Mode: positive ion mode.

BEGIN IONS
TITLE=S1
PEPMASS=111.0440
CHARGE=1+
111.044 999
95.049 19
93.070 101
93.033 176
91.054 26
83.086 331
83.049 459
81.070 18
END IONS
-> Composition C6H7O2+; not identified further. Possibly formed in the source. (p = 1.00). Retention 1.7 min.
Peaks:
111.044: precursor
93.033: C6H5O+
83.049: C5H7O+

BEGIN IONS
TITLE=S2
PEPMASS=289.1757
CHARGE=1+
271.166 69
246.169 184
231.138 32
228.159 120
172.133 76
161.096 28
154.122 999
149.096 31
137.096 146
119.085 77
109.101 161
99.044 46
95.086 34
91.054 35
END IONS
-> Ion C13H25N2O5+, likely [M+H]+ of C13H24N2O5; structure open. (p = 0.89). Retention 2.5 min.
Peaks:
246.169: C12H24NO4+
228.159: C12H22NO3+
172.133: C9H18NO2+
154.122: C9H16NO+
137.096: C9H13O+
119.085: C9H11+
109.101: C8H13+
99.044: C5H7O2+

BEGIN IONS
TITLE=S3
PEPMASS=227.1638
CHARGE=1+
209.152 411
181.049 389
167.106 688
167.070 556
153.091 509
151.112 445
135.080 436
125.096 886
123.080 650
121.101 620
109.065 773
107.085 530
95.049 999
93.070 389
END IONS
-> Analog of 5-Dodecanolide (CCCCCCCC1CCCC(=O)O1); mass difference +27.9949, +CO. That gives C13H22O3 ([M+H]+). The formula is firmer than the structure. Retention 2.7 min.
Peaks:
167.106: C10H15O2+
153.091: C9H13O2+
151.112: C10H15O+
123.080: C8H11O+
121.101: C9H13+
109.065: C7H9O+
107.085: C8H11+
95.049: C6H7O+
93.070: C7H9+

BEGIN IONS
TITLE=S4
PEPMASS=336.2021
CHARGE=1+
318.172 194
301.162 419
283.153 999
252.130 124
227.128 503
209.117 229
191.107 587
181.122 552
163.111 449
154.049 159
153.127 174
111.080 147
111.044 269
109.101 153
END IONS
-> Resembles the [M+NH4]+ spectrum of MG 9:1;O2 (m/z 280.1755); the precursor differs by +C3H4O. Formula C15H26O7, [M+NH4]+. The scaffold is a hypothesis. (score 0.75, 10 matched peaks). Retention 3.2 min.
Peaks:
283.153: C15H23O5+
227.128: C12H19O4+
209.117: C12H17O3+
191.107: C12H15O2+
181.122: C11H17O2+
163.111: C11H15O+
111.080: C7H11O+
109.101: C8H13+

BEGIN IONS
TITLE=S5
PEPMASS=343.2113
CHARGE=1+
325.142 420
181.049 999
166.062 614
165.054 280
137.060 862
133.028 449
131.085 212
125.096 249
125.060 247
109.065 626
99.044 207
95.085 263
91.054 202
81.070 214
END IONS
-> Composition C18H31O6+; not identified further. Another ion of the same compound would help confirm this. (p = 0.90). Retention 3.6 min.
Peaks:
181.049: C9H9O4+
166.062: C9H10O3+•
165.054: C9H9O3+
137.060: C8H9O2+
133.028: C8H5O2+
131.085: C10H11+
125.060: C7H9O2+
109.065: C7H9O+
99.044: C5H7O2+
95.085: C7H11+
91.054: C7H7+
81.070: C6H9+

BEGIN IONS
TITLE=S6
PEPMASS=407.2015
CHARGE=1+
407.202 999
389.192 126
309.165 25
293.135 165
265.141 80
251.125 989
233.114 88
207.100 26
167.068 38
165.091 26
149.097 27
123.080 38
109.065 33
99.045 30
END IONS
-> Unassigned. Retention 3.7 min.

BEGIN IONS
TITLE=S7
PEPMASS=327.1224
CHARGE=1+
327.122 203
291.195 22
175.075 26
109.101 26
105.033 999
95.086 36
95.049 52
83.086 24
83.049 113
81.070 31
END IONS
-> Composition C19H19O5+; not identified further. (p = 1.00). Retention 4.5 min.
Peaks:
327.122: precursor
105.033: C7H5O+
95.049: C6H7O+
83.049: C5H7O+

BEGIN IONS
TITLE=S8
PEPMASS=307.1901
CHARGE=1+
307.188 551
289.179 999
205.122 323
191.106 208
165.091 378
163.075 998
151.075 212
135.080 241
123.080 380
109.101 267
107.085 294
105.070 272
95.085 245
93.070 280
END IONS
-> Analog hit: 8-[3-oxo-2-[(E)-pent-2-enyl]cyclopenten-1-yl]octanoic acid | CCC=CCC1=C(CCCCCCCC(=O)O)CCC1=O | [M+H]+ | delta +13.9793 | +O -H2. That gives C18H26O4 ([M+H]+). The scaffold is a hypothesis. Retention 4.7 min.
Peaks:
307.188: precursor
289.179: C18H25O3+
205.122: C13H17O2+
191.106: C12H15O2+
163.075: C10H11O2+
151.075: C9H11O2+
123.080: C8H11O+
109.101: C8H13+
107.085: C8H11+
105.070: C8H9+
95.085: C7H11+
93.070: C7H9+

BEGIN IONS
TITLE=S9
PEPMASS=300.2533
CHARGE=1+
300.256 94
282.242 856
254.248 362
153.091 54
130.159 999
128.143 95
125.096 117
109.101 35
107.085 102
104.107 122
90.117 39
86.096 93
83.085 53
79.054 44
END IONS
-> Ion C17H34NO3+, likely [M+H]+ of C17H33NO3; structure open. (p = 0.97). Retention 5.3 min.
Peaks:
300.256: precursor
282.242: C17H32NO2+
254.248: C16H32NO+
153.091: C9H13O2+
130.159: C8H20N+
128.143: C8H18N+
107.085: C8H11+
104.107: C5H14NO+
86.096: C5H12N+
83.085: C6H11+
79.054: C6H7+
Chance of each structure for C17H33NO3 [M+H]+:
9-(octylamino)-9-oxononanoic acid, CCCCCCCCNC(=O)CCCCCCCC(=O)O (30%)
CCCCN(CCCC)C(=O)CCCCCCCC(=O)O (in silico) (9%)
not listed (61%)

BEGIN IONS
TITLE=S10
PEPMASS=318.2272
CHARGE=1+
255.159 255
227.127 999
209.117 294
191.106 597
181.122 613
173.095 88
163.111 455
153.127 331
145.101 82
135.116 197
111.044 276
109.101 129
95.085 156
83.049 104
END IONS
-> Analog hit: 4-Oxododecanedioic acid | O=C(O)CCCCCCCC(=O)CCC(=O)O | [M+NH4]+ | delta +56.0626 | +C4H8. Ion C16H32NO5+, neutral C16H28O5. Likely change: C4H8 more (longer chain). The scaffold is a hypothesis. Retention 5.5 min.
Peaks:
173.095: C12H13O+
163.111: C11H15O+
153.127: C10H17O+
145.101: C11H13+
135.116: C10H15+
111.044: C6H7O2+
109.101: C8H13+
95.085: C7H11+
83.049: C5H7O+

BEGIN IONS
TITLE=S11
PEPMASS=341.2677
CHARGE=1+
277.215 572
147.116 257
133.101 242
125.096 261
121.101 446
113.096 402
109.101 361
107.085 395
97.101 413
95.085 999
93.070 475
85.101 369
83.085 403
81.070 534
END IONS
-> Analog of FA 18:2 ethyl ester; mass difference +31.9898, +O2. Ion C20H37O4+, neutral C20H36O4. Treat the relationship as a lead only. Retention 5.8 min.
Peaks:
277.215: C18H29O2+
147.116: C11H15+
133.101: C10H13+
121.101: C9H13+
109.101: C8H13+
107.085: C8H11+
97.101: C7H13+
95.085: C7H11+
93.070: C7H9+
85.101: C6H13+
83.085: C6H11+
81.070: C6H9+

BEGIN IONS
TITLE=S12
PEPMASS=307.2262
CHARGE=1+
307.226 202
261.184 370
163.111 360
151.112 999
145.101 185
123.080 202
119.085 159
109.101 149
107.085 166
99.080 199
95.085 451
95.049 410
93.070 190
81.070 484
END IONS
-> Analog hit: FA 18:2;O | [M+H-H2O]+ | delta +27.9949 | +CO. That gives C19H31O3+. The scaffold is a hypothesis. Retention 5.8 min.
Peaks:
307.226: precursor
163.111: C11H15O+
151.112: C10H15O+
145.101: C11H13+
123.080: C8H11O+
119.085: C9H11+
109.101: C8H13+
107.085: C8H11+
99.080: C6H11O+
95.085: C7H11+
95.049: C6H7O+
93.070: C7H9+
81.070: C6H9+

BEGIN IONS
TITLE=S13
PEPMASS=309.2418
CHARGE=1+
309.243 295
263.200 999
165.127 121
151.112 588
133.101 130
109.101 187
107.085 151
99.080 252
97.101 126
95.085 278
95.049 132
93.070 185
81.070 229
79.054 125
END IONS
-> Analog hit: FA 18:3;O | [M+H]+ | delta +14.0157 | +CH2. Formula C19H32O3, [M+H]+. The formula is firmer than the structure. Retention 6.4 min.
Peaks:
309.243: precursor
165.127: C11H17O+
151.112: C10H15O+
133.101: C10H13+
109.101: C8H13+
107.085: C8H11+
99.080: C6H11O+
97.101: C7H13+
95.085: C7H11+
95.049: C6H7O+
93.070: C7H9+
81.070: C6H9+
79.054: C6H7+

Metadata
Species named by the depositors: Homo sapiens
Instrument: Q Exactive
Study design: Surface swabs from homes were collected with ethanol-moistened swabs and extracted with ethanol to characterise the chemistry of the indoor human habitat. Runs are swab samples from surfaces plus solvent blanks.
Setting: house
Material: surface swab
Extract: ethanol
Title: Homechem LCMS data
Accession: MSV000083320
